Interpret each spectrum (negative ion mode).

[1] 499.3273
{"data": [[59.0125,9],[71.0125,1],[167.1429,1],[177.1278,1],[183.1382,15],[193.1227,1],[195.1383,43,"C12H19O2-"],[196.1417,3],[211.1333,57,"C12H19O3-"],[212.1367,3],[213.1489,17,"C12H21O3-"],[214.1524,1],[223.1338,1],[271.2272,2],[315.2694,5,"C22H35O- (loss of C5H12O7)"],[359.2591,5],[377.2695,8,"C23H37O4- (loss of C4H10O4)"],[389.2695,2],[395.2796,2,"C23H39O5- (loss of C4H8O3)"],[407.2800,13,"C24H39O5- (loss of C3H8O3)"],[408.2828,2],[425.2905,52,"C24H41O6- (loss of C3H6O2)"],[426.2941,6],[499.3275,100,"C27H47O8- (precursor)"]]}
Annotation: The ion is C27H47O8-. CE 27.5.

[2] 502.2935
{"data": [[78.9577,26],[152.9948,3],[168.0421,3],[224.0688,11,"C7H15NO5P-"],[242.0795,2],[277.2170,100,"C18H29O2-"],[278.2203,8],[502.2937,24,"C25H45NO7P- (precursor)"]]}
Annotation: Ion C25H45NO7P-, likely [M-H]- of C25H46NO7P; structure open. Likely class: Glycerophospholipids. CE 27.5.
Structure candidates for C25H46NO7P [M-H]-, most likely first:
43% CCC=CCC=CCC=CCCCCCCCC(=O)OCC(O)COP(=O)(O)OCCN(C)C
57% something else

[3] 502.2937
{"data": [[78.9577,7],[242.0795,3],[277.2170,100,"C18H29O2-"],[278.2204,9],[502.2939,7,"C25H45NO7P- (precursor)"]]}
Annotation: Ion C25H45NO7P-, likely [M-H]- of C25H46NO7P; structure open. Likely class: Glycerophospholipids. CE 27.5.
Structure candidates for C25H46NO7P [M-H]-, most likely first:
43% CCC=CCC=CCC=CCCCCCCCC(=O)OCC(O)COP(=O)(O)OCCN(C)C
57% something else

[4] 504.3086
{"data": [[78.9577,22],[152.9947,3],[168.0422,3],[224.0687,10,"C7H15NO5P-"],[242.0793,2],[279.2326,100,"C18H31O2-"],[280.2361,10],[504.3093,23,"C25H47NO7P- (precursor)"]]}
Annotation: Ion C25H47NO7P-, likely [M-H]- of C25H48NO7P; structure open. Likely class: Glycerophospholipids. CE 27.5.
Structure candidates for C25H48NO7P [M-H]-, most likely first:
13% CCCCCC=CCC=CCCCCCCCC(=O)OCC(O)COP(=O)(O)OCCN(C)C (in silico)
13% CCCCCC=CCC=CCCCCCCCC(=O)OC(CO)COP(=O)(O)OCCN(C)C
74% something else

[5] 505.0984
{"data": [[107.0127,2],[151.0025,8],[163.0025,2],[178.9977,4],[227.0343,3,"C13H7O4-"],[243.0292,11,"C13H7O5-"],[254.0219,2],[255.0295,28],[271.0246,62],[272.0292,6],[300.0273,100,"C15H8O7-•"],[301.0343,31],[463.0877,5],[505.0988,58,"C23H21O13- (precursor)"]]}
Annotation: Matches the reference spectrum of Quercetin-3-O-glucosyl-6''-acetate. Formula C23H22O13, ion [M-H]-, structure c1(O)cc(O)c2c(=O)c(OC3OC(COC(C)=O)C(O)C(O)C3O)c(-c3ccc(O)c(O)c3)oc2c1. Isomers are not excluded. (Phenylpropanoids and polyketides / Flavonoids). CE 27.5.

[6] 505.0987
{"data": [[151.0026,8],[178.9979,5],[243.0294,9,"C13H7O5-"],[255.0295,22],[271.0245,46],[272.0293,5],[300.0272,100,"C15H8O7-•"],[301.0340,35],[302.0382,2],[463.0877,5],[505.0984,38,"C23H21O13- (precursor)"]]}
Annotation: Level 2: Quercetin-3-O-glucosyl-6''-acetate | C23H22O13 | [M-H]- | c1(O)cc(-c2oc3cc(O)cc(O)c3c(=O)c2OC2OC(COC(C)=O)C(O)C(O)C2O)ccc1O A positional isomer or stereoisomer could give the same spectrum. Compound class: Phenylpropanoids and polyketides > Flavonoids. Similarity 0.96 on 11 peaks. CE 27.5.

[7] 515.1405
{"data": [[59.0125,2],[85.0283,2],[93.0334,3],[135.0441,4],[161.0235,3],[173.0450,2],[179.0343,3],[189.0184,2],[191.0351,2],[191.0554,8,"C7H11O6-"],[206.0213,8],[207.0293,100,"C10H7O5-"],[208.0328,4],[515.1401,15,"C22H27O14- (precursor)"]]}
Annotation: Ion C22H27O14-, likely [M-H]- of C22H28O14; structure open. CE 27.5.
Structure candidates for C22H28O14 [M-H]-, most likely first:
10% Cc1cc(=O)c2c(O)c(O)c(OC3OC(COC4OC(C)C(O)C(O)C4O)C(O)C(O)C3O)cc2o1
90% something else

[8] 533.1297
{"data": [[59.0125,50],[71.0125,11],[73.0282,5],[89.0231,18],[101.0231,4],[131.0340,4],[149.0446,61],[165.0184,4],[226.0266,4],[242.0215,15],[243.0289,5],[254.0216,8],[257.0450,8,"C14H9O5-"],[269.0455,6,"C15H9O5-"],[270.0168,15],[271.0244,11],[285.0404,12,"C15H9O6-"],[298.0135,4],[299.0195,15],[313.0352,75,"C16H9O7-"],[314.0423,30],[327.0876,4],[328.0585,41,"C17H12O7-•"],[329.0663,100,"C17H13O7-"],[329.2328,14],[330.0699,8],[491.2868,4],[533.1301,27,"C25H25O13- (precursor)"]]}
Annotation: Ion C25H25O13-, likely [M-H]- of C25H26O13; structure open. Likely class: Flavonoids. CE 27.5.

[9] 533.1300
{"data": [[59.0125,29],[71.0125,13],[73.0281,5],[85.0281,5],[89.0231,6],[101.0232,7],[149.0450,9,"C5H9O5-"],[165.0181,5],[242.0217,18],[243.0284,5],[254.0215,10],[257.0452,8,"C14H9O5-"],[269.0457,8,"C15H9O5-"],[270.0168,19],[271.0243,10],[285.0403,16,"C15H9O6-"],[298.0114,6],[299.0195,15],[313.0353,100,"C16H9O7-"],[314.0421,26],[328.0586,69,"C17H12O7-•"],[329.0661,60,"C17H13O7-"],[329.2328,16],[330.0705,5],[473.2743,8],[491.1239,5],[491.2855,21],[533.1299,50,"C25H25O13- (precursor)"]]}
Annotation: Ion C25H25O13-, likely [M-H]- of C25H26O13; structure open. Likely class: Flavonoids. CE 27.5.

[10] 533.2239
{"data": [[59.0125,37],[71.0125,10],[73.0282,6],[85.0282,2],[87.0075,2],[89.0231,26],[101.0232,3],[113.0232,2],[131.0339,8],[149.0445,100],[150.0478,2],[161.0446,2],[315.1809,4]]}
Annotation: Unknown. CE 27.5.

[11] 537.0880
{"data": [[59.0125,11],[65.0019,5],[71.0126,7],[107.0127,6],[109.0283,5],[123.0076,6],[139.0029,10],[151.0027,18],[154.9974,7],[178.9978,15],[187.0393,8,"C11H7O3-"],[193.0135,5,"C9H5O5-"],[203.0343,10,"C11H7O4-"],[215.0351,7,"C12H7O4-"],[217.0136,5],[231.0297,12,"C12H7O5-"],[243.0298,11,"C13H7O5-"],[259.0253,9,"C13H7O6-"],[271.0248,12],[286.0119,5],[287.0196,45],[288.0254,8],[297.0033,5],[315.0145,100],[316.0172,9],[332.0168,24,"C15H8O9-•"],[333.0231,11],[537.0883,39,"C23H21O15- (precursor)"]]}
Annotation: Ion C23H21O15-, likely [M-H]- of C23H22O15; structure open. Likely class: Flavonoids. CE 27.5.

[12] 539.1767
{"data": [[59.0125,7],[71.0125,2],[172.0520,2],[173.0597,7],[215.0708,100,"C13H11O3-"],[216.0743,7],[539.1746,2,"C25H31O13- (precursor)"]]}
Annotation: Ion C25H31O13-, likely [M-H]- of C25H32O13; structure open. CE 27.5.

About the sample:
Organism listed for the study: Hemerocallis fulva
Acquired on: Q Exactive
Project: Reference metabolome of Hemerocallis fulva, several tissues, redundant spectra removed
